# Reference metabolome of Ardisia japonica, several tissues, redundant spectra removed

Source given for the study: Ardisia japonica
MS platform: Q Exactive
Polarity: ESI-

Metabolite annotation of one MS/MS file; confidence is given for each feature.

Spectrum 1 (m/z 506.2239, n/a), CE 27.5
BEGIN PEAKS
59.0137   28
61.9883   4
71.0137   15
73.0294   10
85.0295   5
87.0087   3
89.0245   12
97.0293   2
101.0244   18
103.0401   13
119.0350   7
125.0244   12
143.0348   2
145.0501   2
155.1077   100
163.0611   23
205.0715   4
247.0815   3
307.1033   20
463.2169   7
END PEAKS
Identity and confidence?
Tentative composition C22H36NO12-. (p = 0.60).
Peaks:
307.1033: C12H19O9-
163.0611: C6H11O5-
155.1077: C9H15O2-
125.0244: C6H5O3-
119.0350: C4H7O4-
103.0401: C4H7O3-
101.0244: C4H5O3-
89.0245: C3H5O3-
85.0295: C4H5O2-
73.0294: C3H5O2-
71.0137: C3H3O2-
59.0137: C2H3O2-

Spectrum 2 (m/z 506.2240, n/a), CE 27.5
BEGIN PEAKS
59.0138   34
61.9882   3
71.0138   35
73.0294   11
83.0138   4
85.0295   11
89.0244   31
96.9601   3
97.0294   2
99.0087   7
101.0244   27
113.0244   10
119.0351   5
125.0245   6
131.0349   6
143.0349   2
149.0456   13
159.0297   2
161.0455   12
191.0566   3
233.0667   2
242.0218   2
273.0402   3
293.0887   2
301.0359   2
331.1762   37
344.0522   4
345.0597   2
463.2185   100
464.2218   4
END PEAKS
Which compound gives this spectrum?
Tentative composition C22H36NO12-. (p = 0.53).
Peaks:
463.2185: C21H35O11- (loss of HNCO)
331.1762: C16H27O7-
161.0455: C6H9O5-
149.0456: C5H9O5-
131.0349: C5H7O4-
125.0245: C6H5O3-
119.0351: C4H7O4-
113.0244: C5H5O3-
101.0244: C4H5O3-
99.0087: C4H3O3-
89.0244: C3H5O3-
85.0295: C4H5O2-
73.0294: C3H5O2-
71.0138: C3H3O2-
59.0138: C2H3O2-

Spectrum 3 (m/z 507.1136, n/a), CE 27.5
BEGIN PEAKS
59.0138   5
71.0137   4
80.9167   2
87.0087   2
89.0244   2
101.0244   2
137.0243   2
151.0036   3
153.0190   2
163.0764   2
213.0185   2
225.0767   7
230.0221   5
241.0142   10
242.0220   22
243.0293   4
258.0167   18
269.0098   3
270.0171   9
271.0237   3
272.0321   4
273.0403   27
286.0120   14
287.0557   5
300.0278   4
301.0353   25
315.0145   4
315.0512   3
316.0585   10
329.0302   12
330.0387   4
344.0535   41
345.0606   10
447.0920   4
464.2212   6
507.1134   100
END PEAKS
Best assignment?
Ion formula C23H23O13-; adduct and structure open. (p = 1.00).
Peaks:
507.1134: precursor
345.0606: C17H13O8-
344.0535: C17H12O8-•
329.0302: C16H9O8-
316.0585: C16H12O7-•
315.0512: C16H11O7-
301.0353: C15H9O7-
287.0557: C15H11O6-
273.0403: C14H9O6-
243.0293: C13H7O5-
225.0767: C11H13O5-
163.0764: C10H11O2-
153.0190: C7H5O4-
137.0243: C7H5O3-
101.0244: C4H5O3-
89.0244: C3H5O3-
87.0087: C3H3O3-
71.0137: C3H3O2-
59.0138: C2H3O2-

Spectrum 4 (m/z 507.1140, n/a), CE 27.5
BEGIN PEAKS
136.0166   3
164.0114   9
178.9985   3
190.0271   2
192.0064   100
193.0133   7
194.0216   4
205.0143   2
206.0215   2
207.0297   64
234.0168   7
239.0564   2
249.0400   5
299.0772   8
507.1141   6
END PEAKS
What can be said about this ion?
C23H23O13-; most likely C23H24O13 as [M-H]-. No structure assigned. (p = 1.00).
Candidates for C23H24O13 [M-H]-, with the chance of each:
COc1cc(C(=O)OCC2OC3c4c(cc(O)c(OC)c4O)C(=O)OC3C(O)C2O)cc(OC)c1O: 0.30
none of these: 0.70
Peaks:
507.1141: precursor
299.0772: C13H15O8-
249.0400: C12H9O6-
207.0297: C10H7O5-

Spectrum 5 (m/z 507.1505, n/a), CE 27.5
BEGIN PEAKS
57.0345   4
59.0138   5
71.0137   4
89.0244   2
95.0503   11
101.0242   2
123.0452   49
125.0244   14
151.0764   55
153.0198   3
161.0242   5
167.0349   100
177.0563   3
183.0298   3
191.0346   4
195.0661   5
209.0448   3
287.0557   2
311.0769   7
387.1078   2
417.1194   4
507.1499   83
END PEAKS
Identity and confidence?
C24H27O12-; most likely C24H28O12 as [M-H]-. No structure assigned. (p = 0.99).
Peaks:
507.1499: precursor
311.0769: C14H15O8-
195.0661: C10H11O4-
191.0346: C10H7O4-
167.0349: C8H7O4-
161.0242: C9H5O3-
151.0764: C9H11O2-
125.0244: C6H5O3-
123.0452: C7H7O2-
95.0503: C6H7O-
59.0138: C2H3O2-

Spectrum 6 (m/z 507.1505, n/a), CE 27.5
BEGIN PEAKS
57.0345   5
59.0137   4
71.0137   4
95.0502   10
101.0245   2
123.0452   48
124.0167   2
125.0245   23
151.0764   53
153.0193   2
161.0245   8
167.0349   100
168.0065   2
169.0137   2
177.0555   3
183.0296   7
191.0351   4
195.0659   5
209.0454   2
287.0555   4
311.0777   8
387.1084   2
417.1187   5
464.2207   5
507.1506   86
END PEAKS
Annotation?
C24H27O12-; most likely C24H28O12 as [M-H]-. No structure assigned. (p = 0.99).
Peaks:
507.1506: precursor
417.1187: C21H21O9- (loss of C3H6O3)
311.0777: C14H15O8-
287.0555: C15H11O6-
195.0659: C10H11O4-
183.0296: C8H7O5-
167.0349: C8H7O4-
161.0245: C9H5O3-
151.0764: C9H11O2-
125.0245: C6H5O3-
123.0452: C7H7O2-
95.0502: C6H7O-
59.0137: C2H3O2-
57.0345: C3H5O-

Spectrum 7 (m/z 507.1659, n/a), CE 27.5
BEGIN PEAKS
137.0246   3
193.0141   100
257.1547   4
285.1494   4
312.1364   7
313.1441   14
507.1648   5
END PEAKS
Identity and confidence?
Best formula C28H28O9 as [M-H]-; not identified further.
Peaks:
507.1648: precursor
313.1441: C19H21O4-
257.1547: C17H21O2-
193.0141: C9H5O5-

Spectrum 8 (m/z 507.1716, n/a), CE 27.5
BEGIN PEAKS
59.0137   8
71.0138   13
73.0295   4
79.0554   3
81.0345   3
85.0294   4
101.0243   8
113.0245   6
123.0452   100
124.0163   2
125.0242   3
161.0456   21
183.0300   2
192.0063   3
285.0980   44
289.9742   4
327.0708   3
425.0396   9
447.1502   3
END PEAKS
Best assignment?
Ion formula C21H31O14-; adduct and structure open. Likely class: Organooxygen compounds. (p = 1.00).
Peaks:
285.0980: C13H17O7-
161.0456: C6H9O5-
123.0452: C7H7O2-
113.0245: C5H5O3-
101.0243: C4H5O3-
85.0294: C4H5O2-
73.0295: C3H5O2-
71.0138: C3H3O2-
59.0137: C2H3O2-
